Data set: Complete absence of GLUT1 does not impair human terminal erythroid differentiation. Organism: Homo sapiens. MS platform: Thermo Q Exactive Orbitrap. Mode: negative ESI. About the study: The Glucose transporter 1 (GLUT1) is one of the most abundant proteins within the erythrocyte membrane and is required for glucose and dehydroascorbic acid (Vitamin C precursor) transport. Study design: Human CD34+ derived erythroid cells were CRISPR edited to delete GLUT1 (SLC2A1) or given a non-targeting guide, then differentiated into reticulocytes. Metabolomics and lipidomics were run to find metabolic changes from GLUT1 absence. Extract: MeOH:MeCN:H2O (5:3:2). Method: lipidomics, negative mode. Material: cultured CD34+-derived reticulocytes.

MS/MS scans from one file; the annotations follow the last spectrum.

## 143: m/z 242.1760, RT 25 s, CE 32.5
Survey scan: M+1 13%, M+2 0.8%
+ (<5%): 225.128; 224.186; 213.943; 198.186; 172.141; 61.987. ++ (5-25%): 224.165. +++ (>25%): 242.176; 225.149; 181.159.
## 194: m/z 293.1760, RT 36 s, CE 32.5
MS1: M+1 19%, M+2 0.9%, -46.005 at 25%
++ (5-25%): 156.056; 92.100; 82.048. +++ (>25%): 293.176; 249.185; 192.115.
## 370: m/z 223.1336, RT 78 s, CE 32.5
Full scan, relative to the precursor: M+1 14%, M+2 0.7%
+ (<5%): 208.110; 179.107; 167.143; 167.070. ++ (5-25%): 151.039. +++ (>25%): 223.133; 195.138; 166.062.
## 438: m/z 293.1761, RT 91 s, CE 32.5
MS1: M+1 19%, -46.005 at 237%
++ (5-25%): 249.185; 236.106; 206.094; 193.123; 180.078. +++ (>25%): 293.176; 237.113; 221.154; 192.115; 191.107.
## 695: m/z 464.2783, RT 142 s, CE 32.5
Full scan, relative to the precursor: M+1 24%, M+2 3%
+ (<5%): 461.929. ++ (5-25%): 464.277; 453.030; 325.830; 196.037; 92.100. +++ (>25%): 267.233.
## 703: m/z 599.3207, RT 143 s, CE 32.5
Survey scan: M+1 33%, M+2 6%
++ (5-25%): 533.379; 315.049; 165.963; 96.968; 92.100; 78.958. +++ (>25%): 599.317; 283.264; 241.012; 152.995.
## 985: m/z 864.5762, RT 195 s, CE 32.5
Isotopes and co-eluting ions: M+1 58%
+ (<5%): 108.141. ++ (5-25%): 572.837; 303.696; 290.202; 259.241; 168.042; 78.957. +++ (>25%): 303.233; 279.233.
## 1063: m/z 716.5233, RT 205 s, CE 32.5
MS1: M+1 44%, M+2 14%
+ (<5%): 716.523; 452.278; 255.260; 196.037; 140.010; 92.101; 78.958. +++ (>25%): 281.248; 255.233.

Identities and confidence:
143 (242.1760): C13H24NO3-; most likely C13H25NO3 as [M-H]-. No structure assigned. Class: Fatty Acyls.
Assigned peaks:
181.159 = C12H21O- (loss of CH3NO2)
198.186 = C12H24NO- (loss of CO2)
224.165 = C13H22NO2- (loss of H2O)
225.149 = C13H21O3- (loss of NH3)
242.176 = C13H24NO3- precursor
Possible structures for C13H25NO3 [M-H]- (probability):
0.17 13-amino-13-oxotridecanoic acid, NC(=O)CCCCCCCCCCCC(=O)O (in silico)
0.83 something else
194 (293.1760): Ion formula C17H25O4-; adduct and structure open.
Assigned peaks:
192.115 = C12H16O2-•
249.185 = C16H25O2- (loss of CO2)
293.176 = C17H25O4- precursor
370 (223.1336): C13H19O3-; most likely C13H20O3 as [M-H]-. No structure assigned. Confidence 0.99.
Assigned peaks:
151.039 = C8H7O3- (loss of C5H12)
166.062 = C9H10O3-•
167.070 = C9H11O3- (loss of C4H8)
195.138 = C12H19O2- (loss of CO)
223.133 = C13H19O3- precursor
438 (293.1761): Ion formula C17H25O4-; adduct and structure open.
Assigned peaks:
180.078 = C10H12O3-•
191.107 = C12H15O2- (loss of C5H10O2)
192.115 = C12H16O2-•
193.123 = C12H17O2- (loss of C5H8O2)
206.094 = C12H14O3-•
221.154 = C14H21O2- (loss of C3H4O2)
237.113 = C13H17O4- (loss of C4H8)
249.185 = C16H25O2- (loss of CO2)
293.176 = C17H25O4- precursor
695 (464.2783): Lipid: LPE 17:1 (C22H44NO7P, [M-H]-). The chain is known only by its carbons and double bonds.
Assigned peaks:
196.037 = C5H11NO5P-
267.233 = C17H31O2- (loss of C5H12NO5P)
464.277 = C22H43NO7P- precursor
703 (599.3207): Fragments are those of a lysophosphatidylinositol. Mass fits LPI 18:0, C27H53O12P, as [M-H]-. The spectrum gives chain length, not branching or attachment site.
Assigned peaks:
152.995 = C3H6O5P-
283.264 = C18H35O2-
599.317 = C27H52O12P- precursor
985 (864.5762): C48H83NO10P-; most likely C46H80NO8P as [M+CH3COO]-. No structure assigned. Class: Glycerophospholipids. Confidence 0.96.
Assigned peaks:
168.042 = C4H11NO4P-
1063 (716.5233): Head-group and chain ions give phosphatidylethanolamine: PE 16:0_18:1, C39H76NO8P, [M-H]-. Double-bond positions are not determined.
Assigned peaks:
140.010 = C2H7NO4P-
255.233 = C16H31O2-
281.248 = C18H33O2-
716.523 = C39H75NO8P- precursor
